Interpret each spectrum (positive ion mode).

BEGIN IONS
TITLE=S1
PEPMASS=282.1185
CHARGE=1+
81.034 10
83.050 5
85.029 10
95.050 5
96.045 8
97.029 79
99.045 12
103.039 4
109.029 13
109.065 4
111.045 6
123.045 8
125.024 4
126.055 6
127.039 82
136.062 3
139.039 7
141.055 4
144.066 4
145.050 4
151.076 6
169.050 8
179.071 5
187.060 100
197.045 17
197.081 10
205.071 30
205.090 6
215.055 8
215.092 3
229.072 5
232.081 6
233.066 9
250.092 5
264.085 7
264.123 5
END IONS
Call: C10H20NO8+; most likely C10H16O8 as [M+NH4]+. No structure assigned. Retention 54 s.
Fragment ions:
233.066: C9H13O7+ loss of CH7NO
229.072: C10H13O6+ loss of 2 H2O + NH3
215.055: C9H11O6+ loss of CH9NO2
205.071: C8H13O6+ loss of C2H7NO2
197.045: C9H9O5+ loss of CH11NO3
187.060: C8H11O5+ loss of C2H9NO3
169.050: C8H9O4+ loss of C2H11NO4
151.076: C9H11O2+ loss of CH9NO6
145.050: C6H9O4+ loss of C4H11NO4
139.039: C7H7O3+ loss of C3H13NO5
127.039: C6H7O3+ loss of C4H13NO5
125.024: C6H5O3+ loss of C4H15NO5
123.045: C7H7O2+ loss of C3H13NO6
111.045: C6H7O2+ loss of C4H13NO6
109.065: C7H9O+ loss of C3H11NO7
109.029: C6H5O2+ loss of C4H15NO6
99.045: C5H7O2+ loss of C5H13NO6
97.029: C5H5O2+ loss of C5H15NO6
95.050: C6H7O+ loss of C4H13NO7
85.029: C4H5O2+ loss of C6H15NO6
83.050: C5H7O+ loss of C5H13NO7
81.034: C5H5O+

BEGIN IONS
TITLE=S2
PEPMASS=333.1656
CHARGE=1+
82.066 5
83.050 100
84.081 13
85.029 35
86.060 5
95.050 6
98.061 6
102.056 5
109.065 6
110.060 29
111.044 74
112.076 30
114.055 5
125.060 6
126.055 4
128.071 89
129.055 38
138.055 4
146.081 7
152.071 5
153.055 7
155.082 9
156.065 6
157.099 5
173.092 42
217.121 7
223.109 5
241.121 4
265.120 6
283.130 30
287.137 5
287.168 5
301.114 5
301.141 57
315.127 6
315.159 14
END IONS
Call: Tentative composition C14H25N2O7+. Retention 68 s.
Fragment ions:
301.141: C13H21N2O6+ loss of CH4O
283.130: C13H19N2O5+ loss of CH6O2
265.120: C13H17N2O4+ loss of CH8O3
223.109: C11H15N2O3+ loss of C3H10O4
173.092: C7H13N2O3+ loss of C7H12O4
157.099: C7H13N2O2+ loss of C7H12O5
156.065: C7H10NO3+ loss of C7H15NO4
155.082: C7H11N2O2+ loss of C7H14O5
153.055: C8H9O3+ loss of C6H16N2O4
152.071: C8H10NO2+ loss of C6H15NO5
146.081: C6H12NO3+ loss of C8H13NO4
138.055: C7H8NO2+ loss of C7H17NO5
129.055: C6H9O3+
128.071: C6H10NO2+
126.055: C6H8NO2+
125.060: C7H9O2+
114.055: C5H8NO2+
112.076: C6H10NO+
111.044: C6H7O2+
110.060: C6H8NO+
109.065: C7H9O+
102.056: C4H8NO2+
98.061: C5H8NO+
95.050: C6H7O+
86.060: C4H8NO+
85.029: C4H5O2+
84.081: C5H10N+
83.050: C5H7O+
82.066: C5H8N+

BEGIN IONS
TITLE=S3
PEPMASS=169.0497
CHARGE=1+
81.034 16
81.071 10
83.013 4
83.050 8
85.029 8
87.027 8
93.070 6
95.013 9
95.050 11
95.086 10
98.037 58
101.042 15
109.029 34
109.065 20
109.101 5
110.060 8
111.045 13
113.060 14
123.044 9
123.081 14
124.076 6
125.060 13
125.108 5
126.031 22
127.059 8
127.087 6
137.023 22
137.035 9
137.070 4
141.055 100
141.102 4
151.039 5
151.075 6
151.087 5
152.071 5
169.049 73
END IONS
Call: Ion formula C8H9O4+; adduct and structure open. Retention 73 s.
Fragment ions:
169.049: precursor
141.055: C7H9O3+ loss of CO
137.023: C7H5O3+ loss of CH4O
126.031: C6H6O3+•
125.060: C7H9O2+ loss of CO2
123.044: C7H7O2+ loss of CH2O2
113.060: C6H9O2+ loss of C2O2
111.045: C6H7O2+ loss of C2H2O2
109.029: C6H5O2+ loss of C2H4O2
95.050: C6H7O+ loss of C2H2O3
95.013: C5H3O2+ loss of C3H6O2
85.029: C4H5O2+ loss of C4H4O2
83.050: C5H7O+ loss of C3H2O3
81.071: C6H9+ loss of C2O4
81.034: C5H5O+ loss of C3H4O3

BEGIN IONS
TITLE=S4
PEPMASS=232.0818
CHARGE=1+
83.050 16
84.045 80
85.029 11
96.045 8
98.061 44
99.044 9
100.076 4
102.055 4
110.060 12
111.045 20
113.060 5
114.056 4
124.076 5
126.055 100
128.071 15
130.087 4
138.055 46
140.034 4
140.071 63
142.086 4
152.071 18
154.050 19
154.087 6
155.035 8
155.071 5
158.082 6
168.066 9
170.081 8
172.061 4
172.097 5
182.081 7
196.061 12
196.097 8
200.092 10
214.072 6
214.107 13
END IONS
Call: Ion formula C9H14NO6+; adduct and structure open. Retention 86 s.
Fragment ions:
214.072: C9H12NO5+ loss of H2O
196.061: C9H10NO4+ loss of 2 H2O
170.081: C8H12NO3+ loss of CH2O3
168.066: C8H10NO3+ loss of CH2O2 + H2O
158.082: C7H12NO3+ loss of C2H2O3
155.071: C8H11O3+ loss of CH3NO3
155.035: C7H7O4+ loss of C2H7NO2
154.087: C8H12NO2+ loss of CH2O4
154.050: C7H8NO3+ loss of C2H6O3
152.071: C8H10NO2+ loss of CH4O4
142.086: C7H12NO2+ loss of C2H2O4
140.071: C7H10NO2+ loss of C2H4O4
140.034: C6H6NO3+ loss of C3H8O3
138.055: C7H8NO2+ loss of C2H6O4
128.071: C6H10NO2+ loss of C3H4O4
126.055: C6H8NO2+ loss of C3H6O4
124.076: C7H10NO+ loss of C2H4O5
114.056: C5H8NO2+ loss of C4H6O4
113.060: C6H9O2+ loss of C3H5NO4
111.045: C6H7O2+ loss of C3H7NO4
110.060: C6H8NO+ loss of C3H6O5
102.055: C4H8NO2+ loss of C5H6O4
100.076: C5H10NO+ loss of C4H4O5
99.044: C5H7O2+ loss of C4H7NO4
98.061: C5H8NO+ loss of C4H6O5
96.045: C5H6NO+ loss of C4H8O5
85.029: C4H5O2+ loss of C5H9NO4
84.045: C4H6NO+ loss of C5H8O5
83.050: C5H7O+ loss of C4H7NO5

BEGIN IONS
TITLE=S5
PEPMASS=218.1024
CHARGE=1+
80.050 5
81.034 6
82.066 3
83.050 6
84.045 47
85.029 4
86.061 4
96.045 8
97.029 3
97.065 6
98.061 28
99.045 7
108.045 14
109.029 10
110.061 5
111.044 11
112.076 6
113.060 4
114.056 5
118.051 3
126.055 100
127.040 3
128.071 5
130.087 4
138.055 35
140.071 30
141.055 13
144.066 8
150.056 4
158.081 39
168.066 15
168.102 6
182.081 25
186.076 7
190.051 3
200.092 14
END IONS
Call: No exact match. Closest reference: N-Acetyl-D-Mannosamine, CC(=O)NC(C=O)C(O)C(O)C(O)CO ([M+H-H2O]+ 204.0866), shifted by +14.0157 (+CH2). Ion formula C9H16NO5+. Treat the relationship as a lead only. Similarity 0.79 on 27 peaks. Retention 89 s.
Fragment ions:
200.092: C9H14NO4+ loss of H2O
186.076: C8H12NO4+ loss of CH4O
182.081: C9H12NO3+ loss of 2 H2O
168.066: C8H10NO3+ loss of CH6O2
158.081: C7H12NO3+ loss of C2H4O2
150.056: C8H8NO2+ loss of CH8O3
144.066: C6H10NO3+ loss of C3H6O2
141.055: C7H9O3+ loss of C2H7NO2
140.071: C7H10NO2+ loss of C2H6O3
138.055: C7H8NO2+ loss of C2H8O3
130.087: C6H12NO2+ loss of C3H4O3
128.071: C6H10NO2+ loss of C3H6O3
127.040: C6H7O3+ loss of C3H9NO2
126.055: C6H8NO2+ loss of C3H8O3
114.056: C5H8NO2+ loss of C4H8O3
113.060: C6H9O2+ loss of C3H7NO3
112.076: C6H10NO+ loss of C3H6O4
111.044: C6H7O2+ loss of C3H9NO3
110.061: C6H8NO+ loss of C3H8O4
109.029: C6H5O2+ loss of C3H11NO3
108.045: C6H6NO+ loss of C3H10O4
99.045: C5H7O2+ loss of C4H9NO3
98.061: C5H8NO+ loss of C4H8O4
97.065: C6H9O+ loss of C3H7NO4
97.029: C5H5O2+ loss of C4H11NO3
96.045: C5H6NO+ loss of C4H10O4
86.061: C4H8NO+ loss of C5H8O4
84.045: C4H6NO+ loss of C5H10O4
83.050: C5H7O+ loss of C4H9NO4
82.066: C5H8N+ loss of C4H8O5
81.034: C5H5O+ loss of C4H11NO4
80.050: C5H6N+ loss of C4H10O5

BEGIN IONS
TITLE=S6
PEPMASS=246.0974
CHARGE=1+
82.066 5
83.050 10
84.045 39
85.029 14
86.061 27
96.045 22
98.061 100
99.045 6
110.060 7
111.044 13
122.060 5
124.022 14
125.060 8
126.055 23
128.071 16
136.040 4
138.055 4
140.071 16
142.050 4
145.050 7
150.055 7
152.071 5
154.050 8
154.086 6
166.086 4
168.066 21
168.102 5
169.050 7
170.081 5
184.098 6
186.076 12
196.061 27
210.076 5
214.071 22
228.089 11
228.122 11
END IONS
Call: Ion formula C10H16NO6+; adduct and structure open. Retention 107 s.
Fragment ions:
214.071: C9H12NO5+ loss of CH4O
210.076: C10H12NO4+ loss of 2 H2O
196.061: C9H10NO4+ loss of CH6O2
186.076: C8H12NO4+ loss of C2H4O2
184.098: C9H14NO3+ loss of CH2O3
170.081: C8H12NO3+ loss of C2H4O3
169.050: C8H9O4+ loss of C2H7NO2
168.102: C9H14NO2+ loss of CH2O4
168.066: C8H10NO3+ loss of C2H6O3
166.086: C9H12NO2+ loss of CH4O4
154.086: C8H12NO2+ loss of C2H4O4
154.050: C7H8NO3+ loss of C3H8O3
152.071: C8H10NO2+ loss of C2H6O4
150.055: C8H8NO2+ loss of C2H8O4
145.050: C6H9O4+ loss of C4H7NO2
142.050: C6H8NO3+ loss of C4H8O3
140.071: C7H10NO2+ loss of C3H6O4
138.055: C7H8NO2+ loss of C3H8O4
136.040: C7H6NO2+ loss of C3H10O4
128.071: C6H10NO2+ loss of C4H6O4
126.055: C6H8NO2+ loss of C4H8O4
125.060: C7H9O2+ loss of C3H7NO4
122.060: C7H8NO+ loss of C3H8O5
111.044: C6H7O2+ loss of C4H9NO4
110.060: C6H8NO+ loss of C4H8O5
99.045: C5H7O2+ loss of C5H9NO4
98.061: C5H8NO+ loss of C5H8O5
96.045: C5H6NO+ loss of C5H10O5
86.061: C4H8NO+ loss of C6H8O5
85.029: C4H5O2+ loss of C6H11NO4
84.045: C4H6NO+ loss of C6H10O5
83.050: C5H7O+ loss of C5H9NO5
82.066: C5H8N+ loss of C5H8O6

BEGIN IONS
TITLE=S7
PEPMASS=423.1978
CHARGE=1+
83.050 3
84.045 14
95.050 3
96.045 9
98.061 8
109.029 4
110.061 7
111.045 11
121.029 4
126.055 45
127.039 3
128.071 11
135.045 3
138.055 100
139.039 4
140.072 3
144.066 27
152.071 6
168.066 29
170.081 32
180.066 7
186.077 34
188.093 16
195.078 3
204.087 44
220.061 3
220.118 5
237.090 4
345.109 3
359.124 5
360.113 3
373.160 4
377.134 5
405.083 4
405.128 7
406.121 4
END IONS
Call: C17H31N2O10+; most likely C17H30N2O10 as [M+H]+. No structure assigned. Class: Organooxygen compounds. Retention 109 s.
Fragment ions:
220.118: C9H18NO5+
204.087: C8H14NO5+
188.093: C8H14NO4+
186.077: C8H12NO4+
180.066: C9H10NO3+
170.081: C8H12NO3+
168.066: C8H10NO3+
152.071: C8H10NO2+
144.066: C6H10NO3+
138.055: C7H8NO2+
128.071: C6H10NO2+
126.055: C6H8NO2+
121.029: C7H5O2+
111.045: C6H7O2+
110.061: C6H8NO+
98.061: C5H8NO+
96.045: C5H6NO+
84.045: C4H6NO+

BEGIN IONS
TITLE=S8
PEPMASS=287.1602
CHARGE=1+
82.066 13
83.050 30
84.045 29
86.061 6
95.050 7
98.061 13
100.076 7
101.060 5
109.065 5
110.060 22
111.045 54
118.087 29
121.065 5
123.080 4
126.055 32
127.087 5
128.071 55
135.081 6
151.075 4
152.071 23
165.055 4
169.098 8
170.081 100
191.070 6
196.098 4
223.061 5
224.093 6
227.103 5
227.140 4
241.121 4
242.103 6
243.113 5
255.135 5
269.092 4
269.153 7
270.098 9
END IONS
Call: Ion formula C13H23N2O5+; adduct and structure open. Retention 128 s.
Fragment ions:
255.135: C12H19N2O4+ loss of CH4O
242.103: C11H16NO5+ loss of C2H7N
227.140: C11H19N2O3+ loss of C2H4O2
227.103: C10H15N2O4+ loss of C3H8O
224.093: C11H14NO4+ loss of C2H9NO
196.098: C10H14NO3+ loss of C3H9NO2
191.070: C11H11O3+ loss of C2H12N2O2
170.081: C8H12NO3+ loss of C5H11NO2
169.098: C8H13N2O2+ loss of C5H10O3
152.071: C8H10NO2+ loss of C5H13NO3
151.075: C9H11O2+ loss of C4H12N2O3
135.081: C9H11O+ loss of C4H12N2O4
128.071: C6H10NO2+ loss of C7H13NO3
127.087: C6H11N2O+ loss of C7H12O4
126.055: C6H8NO2+ loss of C7H15NO3
123.080: C8H11O+ loss of C5H12N2O4
121.065: C8H9O+ loss of C5H14N2O4
118.087: C5H12NO2+ loss of C8H11NO3
111.045: C6H7O2+ loss of C7H16N2O3
110.060: C6H8NO+ loss of C7H15NO4
109.065: C7H9O+ loss of C6H14N2O4
101.060: C5H9O2+ loss of C8H14N2O3
100.076: C5H10NO+ loss of C8H13NO4
98.061: C5H8NO+ loss of C8H15NO4
95.050: C6H7O+ loss of C7H16N2O4
86.061: C4H8NO+
84.045: C4H6NO+
83.050: C5H7O+
82.066: C5H8N+

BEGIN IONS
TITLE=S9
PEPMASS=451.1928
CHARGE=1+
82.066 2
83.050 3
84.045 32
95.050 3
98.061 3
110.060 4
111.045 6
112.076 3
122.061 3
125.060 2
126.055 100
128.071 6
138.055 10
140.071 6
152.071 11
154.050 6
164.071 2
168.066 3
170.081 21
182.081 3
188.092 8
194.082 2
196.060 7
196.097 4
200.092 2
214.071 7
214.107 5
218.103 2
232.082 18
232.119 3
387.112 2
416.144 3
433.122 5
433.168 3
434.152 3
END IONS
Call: C18H31N2O11+; most likely C18H30N2O11 as [M+H]+. No structure assigned. Retention 153 s.
Fragment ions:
232.082: C9H14NO6+
214.071: C9H12NO5+
196.060: C9H10NO4+
188.092: C8H14NO4+
170.081: C8H12NO3+
154.050: C7H8NO3+
152.071: C8H10NO2+
140.071: C7H10NO2+
138.055: C7H8NO2+
128.071: C6H10NO2+
126.055: C6H8NO2+
111.045: C6H7O2+
110.060: C6H8NO+
84.045: C4H6NO+

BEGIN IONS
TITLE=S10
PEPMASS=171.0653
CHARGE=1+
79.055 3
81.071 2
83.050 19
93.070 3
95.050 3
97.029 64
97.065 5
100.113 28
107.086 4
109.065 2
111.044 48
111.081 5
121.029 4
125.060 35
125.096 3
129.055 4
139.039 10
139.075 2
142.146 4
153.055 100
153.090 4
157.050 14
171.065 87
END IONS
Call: Ion formula C8H11O4+; adduct and structure open. Retention 192 s.
Fragment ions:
171.065: precursor
157.050: C7H9O4+ loss of CH2
153.055: C8H9O3+ loss of H2O
139.039: C7H7O3+ loss of CH4O
125.060: C7H9O2+ loss of CH2O2
111.044: C6H7O2+ loss of C2H4O2
97.065: C6H9O+ loss of C2H2O3
97.029: C5H5O2+ loss of C3H6O2
83.050: C5H7O+ loss of C3H4O3

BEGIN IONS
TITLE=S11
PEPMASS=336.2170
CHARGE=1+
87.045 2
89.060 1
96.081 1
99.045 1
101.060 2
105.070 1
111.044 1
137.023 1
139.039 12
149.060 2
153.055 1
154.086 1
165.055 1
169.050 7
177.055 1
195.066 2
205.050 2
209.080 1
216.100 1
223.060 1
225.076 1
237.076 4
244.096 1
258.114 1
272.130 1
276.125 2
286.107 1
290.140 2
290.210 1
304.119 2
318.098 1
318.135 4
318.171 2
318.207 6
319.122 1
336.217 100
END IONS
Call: Ion formula C19H30NO4+; adduct and structure open. Retention 263 s.
Fragment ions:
336.217: precursor
318.207: C19H28NO3+ loss of H2O
195.066: C10H11O4+ loss of C9H19N
177.055: C10H9O3+ loss of C9H21NO
169.050: C8H9O4+ loss of C11H21N
165.055: C9H9O3+ loss of C10H21NO
154.086: C8H12NO2+ loss of C11H18O2
153.055: C8H9O3+ loss of C11H21NO
149.060: C9H9O2+ loss of C10H21NO2
139.039: C7H7O3+ loss of C12H23NO
137.023: C7H5O3+ loss of C12H25NO
111.044: C6H7O2+
105.070: C8H9+
101.060: C5H9O2+
99.045: C5H7O2+
96.081: C6H10N+
87.045: C4H7O2+

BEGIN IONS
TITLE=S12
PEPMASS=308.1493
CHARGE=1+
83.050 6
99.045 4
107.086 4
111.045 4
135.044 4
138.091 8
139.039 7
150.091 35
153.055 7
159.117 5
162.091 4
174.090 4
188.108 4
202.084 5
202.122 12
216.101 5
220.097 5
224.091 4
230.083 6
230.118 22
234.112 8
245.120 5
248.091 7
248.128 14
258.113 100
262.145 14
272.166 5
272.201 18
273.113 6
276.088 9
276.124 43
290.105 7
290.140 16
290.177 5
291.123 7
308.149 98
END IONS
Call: Ion formula C16H22NO5+; adduct and structure open. Retention 341 s.
Fragment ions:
308.149: precursor
291.123: C16H19O5+ loss of NH3
290.140: C16H20NO4+ loss of H2O
276.124: C15H18NO4+ loss of CH4O
273.113: C16H17O4+ loss of H2O + NH3
262.145: C15H20NO3+ loss of CH2O2
258.113: C15H16NO3+ loss of CH6O2
230.083: C13H12NO3+ loss of C3H10O2
220.097: C12H14NO3+ loss of C4H8O2
159.117: C12H15+ loss of C4H7NO5
153.055: C8H9O3+ loss of C8H13NO2
150.091: C9H12NO+ loss of C7H10O4
139.039: C7H7O3+ loss of C9H15NO2
138.091: C8H12NO+ loss of C8H10O4
111.045: C6H7O2+ loss of C10H15NO3
99.045: C5H7O2+
83.050: C5H7O+

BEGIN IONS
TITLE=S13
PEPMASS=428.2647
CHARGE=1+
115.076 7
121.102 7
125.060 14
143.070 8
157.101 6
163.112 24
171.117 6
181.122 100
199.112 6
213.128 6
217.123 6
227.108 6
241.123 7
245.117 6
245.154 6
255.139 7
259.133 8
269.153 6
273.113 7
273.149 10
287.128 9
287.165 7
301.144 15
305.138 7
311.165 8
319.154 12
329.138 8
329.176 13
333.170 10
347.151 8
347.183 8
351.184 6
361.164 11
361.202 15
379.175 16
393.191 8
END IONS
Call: C22H38NO7+; most likely C22H34O7 as [M+NH4]+. No structure assigned. Retention 555 s.
Fragment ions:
361.202: C21H29O5+ loss of CH9NO2
329.176: C20H25O4+ loss of C2H13NO3
311.165: C20H23O3+ loss of C2H15NO4
227.108: C15H15O2+
217.123: C14H17O2+
213.128: C15H17O+
199.112: C14H15O+
181.122: C11H17O2+
171.117: C13H15+
163.112: C11H15O+
157.101: C12H13+
143.070: C7H11O3+
125.060: C7H9O2+
121.102: C9H13+
115.076: C6H11O2+

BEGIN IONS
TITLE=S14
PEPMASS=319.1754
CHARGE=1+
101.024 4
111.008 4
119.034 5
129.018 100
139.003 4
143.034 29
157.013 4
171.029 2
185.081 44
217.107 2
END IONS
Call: C15H27O7+; most likely C15H26O7 as [M+H]+. No structure assigned. Class: Carboxylic acids and derivatives. Retention 585 s.
Fragment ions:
185.081: C9H13O4+ loss of C6H14O3
143.034: C6H7O4+ loss of C9H20O3
129.018: C5H5O4+ loss of C10H22O3
119.034: C4H7O4+
111.008: C5H3O3+
Candidates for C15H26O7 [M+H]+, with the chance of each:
CCCCOC(=O)CC(O)(CC(=O)OCCCC)C(=O)OC (in silico) 0.12
CCCCOC(=O)CC(O)(CC(=O)OC)C(=O)OCCCC (in silico) 0.07
CCCCOC(CC(=O)OC)(CC(=O)OCCC)C(=O)OC 0.03
not listed 0.78

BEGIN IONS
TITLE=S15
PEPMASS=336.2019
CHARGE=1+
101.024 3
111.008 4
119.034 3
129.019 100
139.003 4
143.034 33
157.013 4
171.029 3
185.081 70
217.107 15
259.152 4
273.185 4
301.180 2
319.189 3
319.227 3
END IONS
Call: C15H30NO7+; most likely C15H26O7 as [M+NH4]+. No structure assigned. Class: Carboxylic acids and derivatives. Retention 585 s.
Fragment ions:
217.107: C10H17O5+ loss of C5H13NO2
143.034: C6H7O4+ loss of C9H23NO3
129.019: C5H5O4+
111.008: C5H3O3+
Candidates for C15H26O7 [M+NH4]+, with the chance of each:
CCCCOC(=O)CC(O)(CC(=O)OCCCC)C(=O)OC (in silico) 0.08
CCCCOC(=O)CC(O)(CC(=O)OC)C(=O)OCCCC (in silico) 0.04
not listed 0.88

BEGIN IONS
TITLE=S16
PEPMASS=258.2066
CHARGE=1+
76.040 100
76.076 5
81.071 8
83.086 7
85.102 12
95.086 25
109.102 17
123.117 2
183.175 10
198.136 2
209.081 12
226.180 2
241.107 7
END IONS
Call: Formula C14H27NO3, ion [M+H]+. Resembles N-Lauroylglycine (CCCCCCCCCCCC(=O)NCC(=O)O) but not peak for peak; possibly an isomer. Chain isomers are possible. Belongs to Organic acids and derivatives > Carboxylic acids and derivatives. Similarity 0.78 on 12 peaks. Retention 594 s.
Fragment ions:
183.175: C12H23O+ loss of C2H5NO2
123.117: C9H15+ loss of C5H13NO3
109.102: C8H13+ loss of C6H15NO3
95.086: C7H11+ loss of C7H17NO3
85.102: C6H13+ loss of C8H15NO3
83.086: C6H11+ loss of C8H17NO3
81.071: C6H9+ loss of C8H19NO3
76.040: C2H6NO2+ loss of C12H22O

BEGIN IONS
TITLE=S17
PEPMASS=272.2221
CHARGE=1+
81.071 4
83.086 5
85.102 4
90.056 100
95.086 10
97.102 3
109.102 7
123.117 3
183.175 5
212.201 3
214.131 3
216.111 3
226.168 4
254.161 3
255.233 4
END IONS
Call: [M+H]+ of C15H29NO3; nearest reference CCCCCCCCCCCC(=O)NC(C)C(=O)O, or a close isomer. Could also be N-Dodecanoyl-N-methylglycine. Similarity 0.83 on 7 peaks. Retention 623 s.
Fragment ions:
183.175: C12H23O+ loss of C3H7NO2
123.117: C9H15+ loss of C6H15NO3
109.102: C8H13+ loss of C7H17NO3
95.086: C7H11+ loss of C8H19NO3
90.056: C3H8NO2+ loss of C12H22O
85.102: C6H13+ loss of C9H17NO3
83.086: C6H11+ loss of C9H19NO3
81.071: C6H9+ loss of C9H21NO3

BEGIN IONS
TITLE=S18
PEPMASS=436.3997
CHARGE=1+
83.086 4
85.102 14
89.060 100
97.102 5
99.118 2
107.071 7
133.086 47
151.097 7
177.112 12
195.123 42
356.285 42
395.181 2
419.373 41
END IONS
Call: C24H54NO5+; most likely C24H50O5 as [M+NH4]+. No structure assigned. Class: Organooxygen compounds. Retention 710 s.
Fragment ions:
419.373: C24H51O5+ loss of NH3
195.123: C8H19O5+
151.097: C6H15O4+
107.071: C4H11O3+
97.102: C7H13+
85.102: C6H13+
83.086: C6H11+
Candidates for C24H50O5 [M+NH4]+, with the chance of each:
2-[2-[2-(2-hexadecoxyethoxy)ethoxy]ethoxy]ethanol, CCCCCCCCCCCCCCCCOCCOCCOCCOCCO 0.45
not listed 0.55

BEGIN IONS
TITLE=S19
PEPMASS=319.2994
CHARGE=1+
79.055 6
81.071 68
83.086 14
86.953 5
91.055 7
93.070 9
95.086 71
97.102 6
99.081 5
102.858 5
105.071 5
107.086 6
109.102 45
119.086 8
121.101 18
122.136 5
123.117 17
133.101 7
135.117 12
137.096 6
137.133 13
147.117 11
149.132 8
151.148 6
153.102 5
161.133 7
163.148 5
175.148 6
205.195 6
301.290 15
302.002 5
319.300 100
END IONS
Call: Ion formula C22H39O+; adduct and structure open. Class: Fatty Acyls. Retention 736 s.
Fragment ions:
319.300: precursor
301.290: C22H37+ loss of H2O
175.148: C13H19+ loss of C9H20O
163.148: C12H19+ loss of C10H20O
161.133: C12H17+ loss of C10H22O
151.148: C11H19+ loss of C11H20O
149.132: C11H17+ loss of C11H22O
147.117: C11H15+ loss of C11H24O
137.133: C10H17+ loss of C12H22O
137.096: C9H13O+ loss of C13H26
135.117: C10H15+ loss of C12H24O
133.101: C10H13+ loss of C12H26O
123.117: C9H15+ loss of C13H24O
121.101: C9H13+ loss of C13H26O
119.086: C9H11+
109.102: C8H13+
107.086: C8H11+
105.071: C8H9+
99.081: C6H11O+
97.102: C7H13+
95.086: C7H11+
93.070: C7H9+
91.055: C7H7+
83.086: C6H11+
81.071: C6H9+
79.055: C6H7+

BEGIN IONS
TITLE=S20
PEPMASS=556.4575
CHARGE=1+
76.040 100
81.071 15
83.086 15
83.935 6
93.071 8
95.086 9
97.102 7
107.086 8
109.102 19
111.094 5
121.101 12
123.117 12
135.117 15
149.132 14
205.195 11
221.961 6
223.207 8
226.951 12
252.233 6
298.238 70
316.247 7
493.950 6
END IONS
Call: C32H62NO6+; most likely C32H61NO6 as [M+H]+. No structure assigned. Class: Carboxylic acids and derivatives. Retention 747 s.
Fragment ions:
298.238: C17H32NO3+
252.233: C16H30NO+
223.207: C15H27O+
205.195: C15H25+
135.117: C10H15+
123.117: C9H15+
121.101: C9H13+
109.102: C8H13+
107.086: C8H11+
97.102: C7H13+
95.086: C7H11+
93.071: C7H9+
83.086: C6H11+
81.071: C6H9+
76.040: C2H6NO2+
Candidates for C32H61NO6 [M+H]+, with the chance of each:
CC(C)CCCCCCCCCC(O)CC(=O)OC(CCCCCCCCCC(C)C)CC(=O)NCC(=O)O (in silico) 0.14
not listed 0.86

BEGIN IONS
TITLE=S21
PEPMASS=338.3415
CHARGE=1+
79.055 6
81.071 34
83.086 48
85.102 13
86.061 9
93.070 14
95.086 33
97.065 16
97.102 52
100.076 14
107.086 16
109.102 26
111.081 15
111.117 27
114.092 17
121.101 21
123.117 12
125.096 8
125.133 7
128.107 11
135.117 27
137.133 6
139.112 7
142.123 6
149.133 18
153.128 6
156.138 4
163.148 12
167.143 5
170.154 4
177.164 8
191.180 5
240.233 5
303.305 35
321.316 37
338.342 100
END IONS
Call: C22H44NO+; most likely C22H43NO as [M+H]+. No structure assigned. Class: Fatty Acyls. Retention 751 s.
Fragment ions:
338.342: precursor
321.316: C22H41O+ loss of NH3
240.233: C15H30NO+ loss of C7H14
177.164: C13H21+ loss of C9H23NO
170.154: C10H20NO+ loss of C12H24
167.143: C11H19O+ loss of C11H25N
163.148: C12H19+ loss of C10H25NO
156.138: C9H18NO+ loss of C13H26
153.128: C10H17O+ loss of C12H27N
149.133: C11H17+ loss of C11H27NO
142.123: C8H16NO+ loss of C14H28
139.112: C9H15O+ loss of C13H29N
137.133: C10H17+
135.117: C10H15+
128.107: C7H14NO+
125.133: C9H17+
125.096: C8H13O+
123.117: C9H15+
121.101: C9H13+
114.092: C6H12NO+
111.117: C8H15+
111.081: C7H11O+
109.102: C8H13+
107.086: C8H11+
100.076: C5H10NO+
97.102: C7H13+
97.065: C6H9O+
95.086: C7H11+
93.070: C7H9+
86.061: C4H8NO+
85.102: C6H13+
83.086: C6H11+
81.071: C6H9+
79.055: C6H7+

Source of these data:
Source given for the study: environmental samples
Mass spectrometer: Q Exactive
Preparation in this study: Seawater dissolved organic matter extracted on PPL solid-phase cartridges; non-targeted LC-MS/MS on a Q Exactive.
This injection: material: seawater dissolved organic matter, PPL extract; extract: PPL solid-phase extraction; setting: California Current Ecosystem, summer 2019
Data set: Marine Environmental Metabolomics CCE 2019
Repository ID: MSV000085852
